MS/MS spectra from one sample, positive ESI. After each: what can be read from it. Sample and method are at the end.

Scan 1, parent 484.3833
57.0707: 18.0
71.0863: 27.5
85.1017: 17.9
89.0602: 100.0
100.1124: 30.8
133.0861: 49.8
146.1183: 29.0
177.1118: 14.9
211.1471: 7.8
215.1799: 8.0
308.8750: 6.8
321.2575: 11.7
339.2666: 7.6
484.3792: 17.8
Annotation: Ion formula C24H54NO8+; adduct and structure open. (p = 0.99). tR 6.3 min.
Fragment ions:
215.1799 C16H23+
177.1118 C8H17O4+
133.0861 C6H13O3+
89.0602 C4H9O2+
85.1017 C6H13+
71.0863 C5H11+
57.0707 C4H9+

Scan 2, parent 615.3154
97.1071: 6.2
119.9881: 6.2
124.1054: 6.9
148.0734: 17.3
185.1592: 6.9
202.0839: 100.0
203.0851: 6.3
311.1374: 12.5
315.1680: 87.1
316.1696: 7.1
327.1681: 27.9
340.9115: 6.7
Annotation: Likely formula C33H44N4O6 ([M+Na]+, ion C33H44N4NaO6+). (p = 0.97). tR 6.5 min.
Fragment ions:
311.1374 C16H20N2NaO3+
202.0839 C10H13NNaO2+
148.0734 C7H11NNaO+
Chance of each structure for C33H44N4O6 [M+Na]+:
C=CC1=C(C)C(Cc2[nH]c(CC3=C(CCC(=O)O)C(C)C(=CC4NC(=O)C(C)C4CC)N3)c(CCC(=O)O)c2C)NC1=O (0.14)
other (0.86)

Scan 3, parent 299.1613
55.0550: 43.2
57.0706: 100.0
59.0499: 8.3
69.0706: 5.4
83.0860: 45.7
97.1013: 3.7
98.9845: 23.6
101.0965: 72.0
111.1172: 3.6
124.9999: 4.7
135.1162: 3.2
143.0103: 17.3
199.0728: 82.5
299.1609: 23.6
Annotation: [M+H]+, C12H27O6P, C(COCCCC)OP(=O)(O)OCCOCCCC, Bis(2-butoxyethyl) hydrogen phosphate [level 2]. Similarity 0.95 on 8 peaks. tR 6.5 min.
Fragment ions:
299.1609 C12H28O6P+ precursor
199.0728 C6H16O5P+ (*OP(=O)(O)OCCOCCCC)
143.0103 C2H8O5P+
101.0965 C6H13O+ (*CCOCCCC)
98.9845 H4O4P+
83.0860 C6H11+
59.0499 C3H7O+
57.0706 C4H9+ (*CCCC)
55.0550 C4H7+

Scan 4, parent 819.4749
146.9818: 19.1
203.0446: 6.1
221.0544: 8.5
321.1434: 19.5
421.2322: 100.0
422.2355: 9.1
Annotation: Ion formula C36H78NaO14P2+; adduct and structure open. Class: Organic phosphoric acids and derivatives. (p = 0.99). tR 6.6 min.
Fragment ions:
421.2322 C18H39NaO7P+
321.1434 C12H27NaO6P+
221.0544 C6H15NaO5P+

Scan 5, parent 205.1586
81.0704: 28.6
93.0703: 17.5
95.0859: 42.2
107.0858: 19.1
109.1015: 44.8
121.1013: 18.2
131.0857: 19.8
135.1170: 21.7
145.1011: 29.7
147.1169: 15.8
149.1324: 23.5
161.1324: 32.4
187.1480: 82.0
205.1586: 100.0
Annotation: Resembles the [M+H]+ spectrum of b-Caryophyllene oxide (C=C1CCC2OC2(C)CCC2C1CC2(C)C, m/z 221.1900); the precursor differs by -CH4. Likely C14H20O, observed as [M+H]+. The link is tentative. tR 6.7 min.
Fragment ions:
205.1586 C14H21O+ precursor
187.1480 C14H19+ (H2O lost)
161.1324 C12H17+ (C2H4O lost)
149.1324 C11H17+ (C3H4O lost)
147.1169 C11H15+ (C3H6O lost)
145.1011 C11H13+ (C3H8O lost)
135.1170 C10H15+ (C4H6O lost)
131.0857 C10H11+ (C4H10O lost)
121.1013 C9H13+ (C5H8O lost)
109.1015 C8H13+ (C6H8O lost)
107.0858 C8H11+ (C6H10O lost)
95.0859 C7H11+
93.0703 C7H9+
81.0704 C6H9+

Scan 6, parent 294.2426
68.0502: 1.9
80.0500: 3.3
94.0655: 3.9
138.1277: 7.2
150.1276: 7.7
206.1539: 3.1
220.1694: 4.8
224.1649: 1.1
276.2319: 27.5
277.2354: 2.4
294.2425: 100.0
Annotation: Likely formula C18H31NO2 ([M+H]+, ion C18H32NO2+). (p = 0.97). tR 6.8 min.
Fragment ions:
294.2425 C18H32NO2+ precursor
276.2319 C18H30NO+ (H2O lost)
224.1649 C13H22NO2+ (C5H10 lost)
220.1694 C14H22NO+ (C4H10O lost)
206.1539 C13H20NO+ (C5H12O lost)
150.1276 C10H16N+
138.1277 C9H16N+
94.0655 C6H8N+
80.0500 C5H6N+
68.0502 C4H6N+

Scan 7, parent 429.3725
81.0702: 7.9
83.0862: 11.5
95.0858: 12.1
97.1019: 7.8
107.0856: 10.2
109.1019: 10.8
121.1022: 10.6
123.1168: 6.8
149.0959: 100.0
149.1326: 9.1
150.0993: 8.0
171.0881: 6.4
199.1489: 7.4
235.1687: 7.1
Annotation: Ion formula C29H49O2+; adduct and structure open. (p = 0.92). tR 6.9 min.
Fragment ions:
235.1687 C15H23O2+
199.1489 C15H19+
149.1326 C11H17+
149.0959 C10H13O+
123.1168 C9H15+
121.1022 C9H13+
109.1019 C8H13+
107.0856 C8H11+
97.1019 C7H13+
95.0858 C7H11+
83.0862 C6H11+
81.0702 C6H9+

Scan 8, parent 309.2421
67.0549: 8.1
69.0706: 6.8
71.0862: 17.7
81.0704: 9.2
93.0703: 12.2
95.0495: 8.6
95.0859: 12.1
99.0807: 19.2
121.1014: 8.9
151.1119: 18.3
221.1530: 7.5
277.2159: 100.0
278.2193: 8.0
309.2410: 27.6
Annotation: Likely formula C19H32O3 ([M+H]+, ion C19H33O3+). (p = 0.91). tR 6.9 min.
Fragment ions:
309.2410 C19H33O3+ precursor
277.2159 C18H29O2+ (CH4O lost)
221.1530 C14H21O2+ (C5H12O lost)
151.1119 C10H15O+
121.1014 C9H13+
99.0807 C6H11O+
95.0859 C7H11+
95.0495 C6H7O+
93.0703 C7H9+
81.0704 C6H9+
71.0862 C5H11+
69.0706 C5H9+
67.0549 C5H7+

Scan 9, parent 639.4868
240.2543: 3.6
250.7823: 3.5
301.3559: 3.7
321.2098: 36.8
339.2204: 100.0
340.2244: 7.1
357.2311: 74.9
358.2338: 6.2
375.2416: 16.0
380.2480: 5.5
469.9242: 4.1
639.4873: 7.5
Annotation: No annotation. tR 6.9 min.

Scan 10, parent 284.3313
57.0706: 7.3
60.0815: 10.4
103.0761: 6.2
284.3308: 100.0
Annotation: Ion formula C19H42N+; adduct and structure open. (p = 1.00). tR 7.1 min.
Fragment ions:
284.3308 C19H42N+ precursor
60.0815 C3H10N+
57.0706 C4H9+

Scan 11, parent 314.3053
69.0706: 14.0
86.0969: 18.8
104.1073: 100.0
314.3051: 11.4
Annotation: Likely formula C19H39NO2 ([M+H]+, ion C19H40NO2+). (p = 0.99). tR 7.2 min.
Fragment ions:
314.3051 C19H40NO2+ precursor
104.1073 C5H14NO+
86.0969 C5H12N+
69.0706 C5H9+
Chance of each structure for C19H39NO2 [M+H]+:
N-[(2R)-1-hydroxy-3-methylbutan-2-yl]tetradecanamide, CCCCCCCCCCCCCC(=O)NC(CO)C(C)C (0.16)
other (0.84)

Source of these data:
Organism or sample type: Rattus norvegicus
Instrument: Q Exactive
Material: feces
Method: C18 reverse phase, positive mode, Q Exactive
Sleep: sleep deprivation
Extract: methanol-water methanol-water (1:1)
Latitude and longitude as deposited: 42.06 N, 87.67 W
Strain: Sprague Dawley
Treatment: prebiotic diet (GOS and polydextrose)
Time: time point 3
Data set: ONR Primary - Stool and Plasma
